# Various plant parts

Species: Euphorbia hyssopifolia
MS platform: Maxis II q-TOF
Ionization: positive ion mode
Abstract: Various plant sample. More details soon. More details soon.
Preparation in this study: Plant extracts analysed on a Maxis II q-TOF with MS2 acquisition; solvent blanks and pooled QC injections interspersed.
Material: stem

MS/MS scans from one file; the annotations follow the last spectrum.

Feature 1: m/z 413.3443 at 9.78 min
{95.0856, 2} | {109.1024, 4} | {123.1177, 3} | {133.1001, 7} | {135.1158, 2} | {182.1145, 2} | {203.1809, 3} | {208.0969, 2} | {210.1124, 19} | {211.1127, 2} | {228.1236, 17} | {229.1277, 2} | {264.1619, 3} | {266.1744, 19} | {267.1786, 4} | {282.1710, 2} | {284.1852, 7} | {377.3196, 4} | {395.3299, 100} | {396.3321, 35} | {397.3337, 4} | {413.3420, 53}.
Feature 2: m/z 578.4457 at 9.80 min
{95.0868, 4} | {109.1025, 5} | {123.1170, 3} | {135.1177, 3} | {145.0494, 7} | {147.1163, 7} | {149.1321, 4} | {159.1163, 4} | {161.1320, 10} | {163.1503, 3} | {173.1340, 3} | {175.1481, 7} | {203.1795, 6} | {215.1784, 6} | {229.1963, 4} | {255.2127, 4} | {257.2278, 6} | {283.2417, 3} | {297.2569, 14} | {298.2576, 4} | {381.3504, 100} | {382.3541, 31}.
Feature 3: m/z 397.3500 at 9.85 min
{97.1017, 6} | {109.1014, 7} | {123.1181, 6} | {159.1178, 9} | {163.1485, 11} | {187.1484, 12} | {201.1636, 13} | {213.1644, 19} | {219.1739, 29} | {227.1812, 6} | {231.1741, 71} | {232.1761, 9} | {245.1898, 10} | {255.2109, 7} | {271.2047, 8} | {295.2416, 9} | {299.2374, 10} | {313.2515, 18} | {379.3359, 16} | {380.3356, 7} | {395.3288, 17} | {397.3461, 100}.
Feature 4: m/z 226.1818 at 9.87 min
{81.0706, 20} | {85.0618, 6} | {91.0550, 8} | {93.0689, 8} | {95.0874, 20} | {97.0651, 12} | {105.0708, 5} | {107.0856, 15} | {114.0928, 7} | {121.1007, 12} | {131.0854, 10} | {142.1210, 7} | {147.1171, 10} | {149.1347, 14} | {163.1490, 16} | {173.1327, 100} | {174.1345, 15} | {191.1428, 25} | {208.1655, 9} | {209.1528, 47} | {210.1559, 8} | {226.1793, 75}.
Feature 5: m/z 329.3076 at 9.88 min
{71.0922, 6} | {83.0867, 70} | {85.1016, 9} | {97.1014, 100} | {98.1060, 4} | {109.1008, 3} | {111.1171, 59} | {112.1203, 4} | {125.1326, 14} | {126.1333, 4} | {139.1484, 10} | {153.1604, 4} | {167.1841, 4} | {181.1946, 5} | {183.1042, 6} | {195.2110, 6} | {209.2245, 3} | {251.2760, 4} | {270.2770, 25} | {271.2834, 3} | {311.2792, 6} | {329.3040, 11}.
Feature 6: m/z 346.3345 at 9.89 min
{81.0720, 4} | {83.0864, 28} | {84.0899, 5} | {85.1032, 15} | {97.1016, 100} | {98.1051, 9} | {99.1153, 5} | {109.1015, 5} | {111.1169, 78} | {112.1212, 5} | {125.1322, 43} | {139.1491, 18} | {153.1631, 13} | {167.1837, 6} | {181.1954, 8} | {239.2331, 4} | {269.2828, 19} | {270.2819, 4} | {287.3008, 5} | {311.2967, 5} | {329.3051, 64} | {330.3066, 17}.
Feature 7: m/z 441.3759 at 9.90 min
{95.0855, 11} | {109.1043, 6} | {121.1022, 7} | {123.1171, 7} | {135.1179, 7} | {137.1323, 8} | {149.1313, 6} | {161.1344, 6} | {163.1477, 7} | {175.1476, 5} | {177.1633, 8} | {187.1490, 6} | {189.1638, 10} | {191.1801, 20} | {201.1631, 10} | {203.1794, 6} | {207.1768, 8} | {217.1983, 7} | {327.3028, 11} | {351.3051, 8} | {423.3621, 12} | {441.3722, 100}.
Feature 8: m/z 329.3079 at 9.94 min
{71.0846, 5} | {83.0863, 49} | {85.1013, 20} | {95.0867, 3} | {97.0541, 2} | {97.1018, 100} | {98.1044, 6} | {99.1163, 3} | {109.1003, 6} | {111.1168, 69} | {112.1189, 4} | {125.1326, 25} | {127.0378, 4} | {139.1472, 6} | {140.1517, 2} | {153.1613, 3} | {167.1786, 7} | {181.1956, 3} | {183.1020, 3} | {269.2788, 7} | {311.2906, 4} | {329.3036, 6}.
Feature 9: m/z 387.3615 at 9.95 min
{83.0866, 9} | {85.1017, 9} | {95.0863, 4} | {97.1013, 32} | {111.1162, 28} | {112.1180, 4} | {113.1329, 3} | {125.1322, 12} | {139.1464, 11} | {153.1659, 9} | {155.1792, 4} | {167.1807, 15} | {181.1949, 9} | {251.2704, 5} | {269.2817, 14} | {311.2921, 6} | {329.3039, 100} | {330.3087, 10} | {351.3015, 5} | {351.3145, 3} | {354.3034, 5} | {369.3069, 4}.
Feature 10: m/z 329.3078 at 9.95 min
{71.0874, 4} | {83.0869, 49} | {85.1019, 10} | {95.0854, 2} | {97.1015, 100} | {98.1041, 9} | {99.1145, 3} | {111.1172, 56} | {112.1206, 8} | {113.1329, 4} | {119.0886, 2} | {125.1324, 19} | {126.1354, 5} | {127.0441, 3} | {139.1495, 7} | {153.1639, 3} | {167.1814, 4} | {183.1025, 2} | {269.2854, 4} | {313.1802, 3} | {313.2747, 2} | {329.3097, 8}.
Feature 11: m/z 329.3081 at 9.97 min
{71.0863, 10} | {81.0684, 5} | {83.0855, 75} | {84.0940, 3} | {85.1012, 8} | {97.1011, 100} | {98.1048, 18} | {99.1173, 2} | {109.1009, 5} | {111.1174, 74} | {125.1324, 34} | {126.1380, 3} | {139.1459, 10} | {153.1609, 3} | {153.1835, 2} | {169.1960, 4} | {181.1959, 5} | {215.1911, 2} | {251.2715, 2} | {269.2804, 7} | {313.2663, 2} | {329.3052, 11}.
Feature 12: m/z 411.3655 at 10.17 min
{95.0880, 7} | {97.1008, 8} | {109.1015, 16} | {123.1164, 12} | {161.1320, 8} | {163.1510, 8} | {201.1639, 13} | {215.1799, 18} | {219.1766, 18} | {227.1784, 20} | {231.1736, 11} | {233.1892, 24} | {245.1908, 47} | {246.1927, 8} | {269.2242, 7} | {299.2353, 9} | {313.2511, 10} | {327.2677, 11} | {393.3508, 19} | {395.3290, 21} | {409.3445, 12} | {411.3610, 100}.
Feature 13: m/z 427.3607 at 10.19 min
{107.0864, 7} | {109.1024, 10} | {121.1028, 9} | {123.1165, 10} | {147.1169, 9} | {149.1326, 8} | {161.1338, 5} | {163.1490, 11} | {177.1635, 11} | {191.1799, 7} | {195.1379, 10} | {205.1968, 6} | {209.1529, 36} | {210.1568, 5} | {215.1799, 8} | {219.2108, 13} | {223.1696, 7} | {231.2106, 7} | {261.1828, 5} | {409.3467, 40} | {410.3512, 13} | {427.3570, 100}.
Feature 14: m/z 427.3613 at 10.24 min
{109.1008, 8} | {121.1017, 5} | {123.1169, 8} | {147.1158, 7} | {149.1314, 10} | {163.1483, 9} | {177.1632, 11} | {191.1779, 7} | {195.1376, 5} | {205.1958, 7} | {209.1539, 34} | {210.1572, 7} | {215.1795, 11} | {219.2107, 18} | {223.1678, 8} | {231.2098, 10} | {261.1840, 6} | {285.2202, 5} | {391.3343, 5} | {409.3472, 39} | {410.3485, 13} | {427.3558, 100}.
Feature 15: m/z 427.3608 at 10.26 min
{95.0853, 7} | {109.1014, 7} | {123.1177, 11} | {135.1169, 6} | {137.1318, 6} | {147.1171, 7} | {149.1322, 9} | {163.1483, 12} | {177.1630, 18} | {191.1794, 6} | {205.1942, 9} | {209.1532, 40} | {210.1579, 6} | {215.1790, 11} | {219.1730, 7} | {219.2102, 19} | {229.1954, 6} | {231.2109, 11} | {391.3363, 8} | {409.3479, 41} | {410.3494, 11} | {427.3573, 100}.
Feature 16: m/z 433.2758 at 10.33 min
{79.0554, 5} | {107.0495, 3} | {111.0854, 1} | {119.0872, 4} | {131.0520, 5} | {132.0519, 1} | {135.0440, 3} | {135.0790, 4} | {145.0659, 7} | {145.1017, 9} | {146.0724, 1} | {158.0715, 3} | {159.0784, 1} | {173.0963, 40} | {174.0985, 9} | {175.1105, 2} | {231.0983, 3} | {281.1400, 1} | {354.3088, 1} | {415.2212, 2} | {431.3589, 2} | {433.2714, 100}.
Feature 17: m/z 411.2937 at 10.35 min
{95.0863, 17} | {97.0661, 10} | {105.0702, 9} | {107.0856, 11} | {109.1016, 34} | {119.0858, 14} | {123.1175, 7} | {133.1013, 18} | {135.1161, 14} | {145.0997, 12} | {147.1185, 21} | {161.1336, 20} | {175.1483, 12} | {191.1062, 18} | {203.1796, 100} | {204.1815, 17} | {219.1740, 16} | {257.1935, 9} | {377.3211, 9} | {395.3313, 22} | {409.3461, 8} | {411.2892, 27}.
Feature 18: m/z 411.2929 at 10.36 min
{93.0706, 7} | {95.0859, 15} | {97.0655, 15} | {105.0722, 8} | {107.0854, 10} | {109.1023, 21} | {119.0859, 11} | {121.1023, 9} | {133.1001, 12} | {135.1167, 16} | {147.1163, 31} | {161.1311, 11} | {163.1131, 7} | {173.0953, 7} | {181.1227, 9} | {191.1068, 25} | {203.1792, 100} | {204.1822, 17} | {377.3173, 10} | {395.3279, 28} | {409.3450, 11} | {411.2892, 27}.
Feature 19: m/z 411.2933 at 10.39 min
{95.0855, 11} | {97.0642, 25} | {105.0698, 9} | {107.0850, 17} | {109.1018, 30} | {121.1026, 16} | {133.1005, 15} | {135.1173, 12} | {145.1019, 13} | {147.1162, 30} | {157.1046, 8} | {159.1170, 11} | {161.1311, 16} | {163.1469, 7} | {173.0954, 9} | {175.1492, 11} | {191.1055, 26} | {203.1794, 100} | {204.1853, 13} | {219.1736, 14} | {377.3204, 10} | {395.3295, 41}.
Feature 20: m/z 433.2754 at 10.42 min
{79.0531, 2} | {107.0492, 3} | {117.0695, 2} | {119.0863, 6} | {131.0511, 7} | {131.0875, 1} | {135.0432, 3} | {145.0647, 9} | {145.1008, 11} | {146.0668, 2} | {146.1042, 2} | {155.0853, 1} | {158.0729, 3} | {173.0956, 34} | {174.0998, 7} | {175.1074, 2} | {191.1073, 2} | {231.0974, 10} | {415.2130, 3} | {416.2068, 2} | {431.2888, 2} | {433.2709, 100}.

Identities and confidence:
1 (413.3443): No confident match or formula.
2 (578.4457): Ion C34H60NO6+, likely [M+NH4]+ of C34H56O6; structure open. Class: Steroids and steroid derivatives. (p = 0.99).
Peak formulas, by exact mass: m/z 145.0494 C6H9O4+ | m/z 159.1163 C12H15+ | m/z 161.1320 C12H17+ | m/z 175.1481 C13H19+ | m/z 203.1795 C15H23+ | m/z 257.2278 C19H29+ | m/z 297.2569 C22H33+ | m/z 381.3504 C28H45+
3 (397.3500): Ion formula C28H45O+; adduct and structure open. Class: Steroids and steroid derivatives. (p = 0.97).
Peak formulas, by exact mass: m/z 97.1017 C7H13+ | m/z 109.1014 C8H13+ | m/z 159.1178 C12H15+ | m/z 163.1485 C12H19+ | m/z 187.1484 C14H19+ | m/z 201.1636 C15H21+ | m/z 213.1644 C16H21+ | m/z 219.1739 C15H23O+ | m/z 231.1741 C16H23O+ | m/z 245.1898 C17H25O+ | m/z 255.2109 C19H27+ | m/z 271.2047 C19H27O+ | m/z 295.2416 C22H31+ | m/z 299.2374 C21H31O+ loss of C7H14 | m/z 313.2515 C22H33O+ loss of C6H12 | m/z 379.3359 C28H43+ loss of H2O | m/z 397.3461 C28H45O+ precursor
4 (226.1818): Ion formula C13H24NO2+; adduct and structure open. (p = 1.00).
Peak formulas, by exact mass: m/z 81.0706 C6H9+ | m/z 91.0550 C7H7+ | m/z 97.0651 C6H9O+ | m/z 105.0708 C8H9+ | m/z 107.0856 C8H11+ | m/z 131.0854 C10H11+ loss of C3H13NO2 | m/z 163.1490 C12H19+ loss of CH5NO2 | m/z 173.1327 C13H17+ loss of 2 H2O + NH3 | m/z 191.1428 C13H19O+ loss of H2O + NH3 | m/z 226.1793 C13H24NO2+ precursor
5 (329.3076): Ion formula C20H41O3+; adduct and structure open. Another ion of the same compound would help confirm this.
Peak formulas, by exact mass: m/z 85.1016 C6H13+ | m/z 97.1014 C7H13+ | m/z 111.1171 C8H15+ | m/z 125.1326 C9H17+ | m/z 139.1484 C10H19+ | m/z 181.1946 C13H25+ | m/z 195.2110 C14H27+ | m/z 329.3040 C20H41O3+ precursor
6 (346.3345): Ion C20H44NO3+, likely [M+NH4]+ of C20H40O3; structure open. (p = 0.98).
Peak formulas, by exact mass: m/z 83.0864 C6H11+ | m/z 97.1016 C7H13+ | m/z 109.1015 C8H13+ | m/z 111.1169 C8H15+ | m/z 125.1322 C9H17+ | m/z 139.1491 C10H19+ | m/z 153.1631 C11H21+ | m/z 181.1954 C13H25+ | m/z 329.3051 C20H41O3+ loss of NH3
7 (441.3759): Ion formula C30H49O2+; adduct and structure open. (p = 1.00).
Peak formulas, by exact mass: m/z 95.0855 C7H11+ | m/z 123.1171 C9H15+ | m/z 135.1179 C10H15+ | m/z 137.1323 C10H17+ | m/z 163.1477 C12H19+ | m/z 175.1476 C13H19+ | m/z 177.1633 C13H21+ | m/z 187.1490 C14H19+ | m/z 189.1638 C14H21+ | m/z 191.1801 C14H23+ | m/z 201.1631 C15H21+ | m/z 203.1794 C15H23+ | m/z 351.3051 C26H39+ loss of C4H10O2 | m/z 423.3621 C30H47O+ loss of H2O | m/z 441.3722 C30H49O2+ precursor
8 (329.3079): Ion C20H41O3+, likely [M+H]+ of C20H40O3; structure open. Class: Fatty Acyls.
Peak formulas, by exact mass: m/z 71.0846 C5H11+ | m/z 83.0863 C6H11+ | m/z 85.1013 C6H13+ | m/z 97.1018 C7H13+ | m/z 111.1168 C8H15+ | m/z 125.1326 C9H17+ | m/z 329.3036 C20H41O3+ precursor
9 (387.3615): Ion formula C22H47N2O3+; adduct and structure open. Another ion of the same compound would help confirm this. (p = 0.94).
Peak formulas, by exact mass: m/z 85.1017 C6H13+ | m/z 97.1013 C7H13+ | m/z 111.1162 C8H15+ | m/z 125.1322 C9H17+ | m/z 155.1792 C11H23+ | m/z 181.1949 C13H25+ | m/z 329.3039 C20H41O3+ loss of C2H6N2
10 (329.3078): Ion C20H41O3+, likely [M+H]+ of C20H40O3; structure open. Class: Fatty Acyls. (p = 0.98).
Peak formulas, by exact mass: m/z 85.1019 C6H13+ | m/z 97.1015 C7H13+ | m/z 111.1172 C8H15+ | m/z 125.1324 C9H17+ | m/z 269.2854 C18H37O+ loss of C2H4O2
11 (329.3081): Ion C20H41O3+, likely [M+H]+ of C20H40O3; structure open. Class: Fatty Acyls. (p = 0.97).
Peak formulas, by exact mass: m/z 71.0863 C5H11+ | m/z 83.0855 C6H11+ | m/z 85.1012 C6H13+ | m/z 97.1011 C7H13+ | m/z 109.1009 C8H13+ | m/z 111.1174 C8H15+ | m/z 125.1324 C9H17+ | m/z 181.1959 C13H25+ | m/z 329.3052 C20H41O3+ precursor
12 (411.3655): Ion formula C29H47O+; adduct and structure open. Class: Steroids and steroid derivatives.
Peak formulas, by exact mass: m/z 97.1008 C7H13+ | m/z 109.1015 C8H13+ | m/z 123.1164 C9H15+ | m/z 161.1320 C12H17+ | m/z 201.1639 C15H21+ | m/z 215.1799 C16H23+ | m/z 231.1736 C16H23O+ | m/z 233.1892 C16H25O+ | m/z 245.1908 C17H25O+ | m/z 327.2677 C23H35O+ loss of C6H12 | m/z 393.3508 C29H45+ loss of H2O | m/z 411.3610 C29H47O+ precursor
13 (427.3607): Ion formula C29H47O2+; adduct and structure open. (p = 1.00).
Peak formulas, by exact mass: m/z 107.0864 C8H11+ | m/z 123.1165 C9H15+ | m/z 163.1490 C12H19+ | m/z 177.1635 C13H21+ | m/z 191.1799 C14H23+ | m/z 195.1379 C12H19O2+ | m/z 209.1529 C13H21O2+ | m/z 215.1799 C16H23+ | m/z 219.2108 C16H27+ | m/z 223.1696 C14H23O2+ | m/z 231.2106 C17H27+ | m/z 409.3467 C29H45O+ loss of H2O | m/z 427.3570 C29H47O2+ precursor
14 (427.3613): Ion formula C29H47O2+; adduct and structure open. (p = 1.00).
Peak formulas, by exact mass: m/z 109.1008 C8H13+ | m/z 123.1169 C9H15+ | m/z 163.1483 C12H19+ | m/z 177.1632 C13H21+ | m/z 195.1376 C12H19O2+ | m/z 205.1958 C15H25+ | m/z 209.1539 C13H21O2+ | m/z 215.1795 C16H23+ | m/z 219.2107 C16H27+ | m/z 261.1840 C17H25O2+ | m/z 409.3472 C29H45O+ loss of H2O | m/z 427.3558 C29H47O2+ precursor
15 (427.3608): Ion formula C29H47O2+; adduct and structure open.
Peak formulas, by exact mass: m/z 95.0853 C7H11+ | m/z 109.1014 C8H13+ | m/z 123.1177 C9H15+ | m/z 135.1169 C10H15+ | m/z 137.1318 C10H17+ | m/z 163.1483 C12H19+ | m/z 177.1630 C13H21+ | m/z 191.1794 C14H23+ | m/z 209.1532 C13H21O2+ | m/z 215.1790 C16H23+ | m/z 219.2102 C16H27+ | m/z 229.1954 C17H25+ | m/z 231.2109 C17H27+ | m/z 391.3363 C29H43+ loss of 2 H2O | m/z 409.3479 C29H45O+ loss of H2O | m/z 427.3573 C29H47O2+ precursor
16 (433.2758): Ion formula C27H38NaO3+; adduct and structure open. Class: Prenol lipids. Another ion of the same compound would help confirm this. (p = 0.97).
Peak formulas, by exact mass: m/z 107.0495 C7H7O+ | m/z 135.0440 C8H7O2+ | m/z 135.0790 C7H12NaO+ | m/z 145.0659 C10H9O+ | m/z 145.1017 C11H13+ | m/z 173.0963 C12H13O+ | m/z 433.2714 C27H38NaO3+ precursor
17 (411.2937): Ion formula C27H39O3+; adduct and structure open. Class: Prenol lipids. (p = 0.99).
Peak formulas, by exact mass: m/z 95.0863 C7H11+ | m/z 105.0702 C8H9+ | m/z 107.0856 C8H11+ | m/z 109.1016 C8H13+ | m/z 119.0858 C9H11+ | m/z 123.1175 C9H15+ | m/z 133.1013 C10H13+ | m/z 135.1161 C10H15+ | m/z 161.1336 C12H17+ | m/z 175.1483 C13H19+ | m/z 191.1062 C12H15O2+ | m/z 203.1796 C15H23+ | m/z 219.1740 C15H23O+ | m/z 411.2892 C27H39O3+ precursor
18 (411.2929): Ion formula C27H39O3+; adduct and structure open. Class: Prenol lipids. (p = 0.99).
Peak formulas, by exact mass: m/z 93.0706 C7H9+ | m/z 95.0859 C7H11+ | m/z 97.0655 C6H9O+ | m/z 107.0854 C8H11+ | m/z 119.0859 C9H11+ | m/z 135.1167 C10H15+ | m/z 181.1227 C11H17O2+ | m/z 191.1068 C12H15O2+ | m/z 203.1792 C15H23+ | m/z 411.2892 C27H39O3+ precursor
19 (411.2933): Ion formula C27H39O3+; adduct and structure open. Class: Prenol lipids. (p = 0.99).
Peak formulas, by exact mass: m/z 95.0855 C7H11+ | m/z 97.0642 C6H9O+ | m/z 105.0698 C8H9+ | m/z 107.0850 C8H11+ | m/z 109.1018 C8H13+ | m/z 133.1005 C10H13+ | m/z 135.1173 C10H15+ | m/z 145.1019 C11H13+ | m/z 159.1170 C12H15+ | m/z 173.0954 C12H13O+ | m/z 175.1492 C13H19+ | m/z 203.1794 C15H23+ | m/z 219.1736 C15H23O+
20 (433.2754): Ion formula C27H38NaO3+; adduct and structure open. Class: Prenol lipids. Another ion of the same compound would help confirm this.
Peak formulas, by exact mass: m/z 107.0492 C7H7O+ | m/z 117.0695 C9H9+ | m/z 119.0863 C9H11+ | m/z 145.0647 C10H9O+ | m/z 145.1008 C11H13+ | m/z 173.0956 C12H13O+ | m/z 191.1073 C12H15O2+ | m/z 433.2709 C27H38NaO3+ precursor
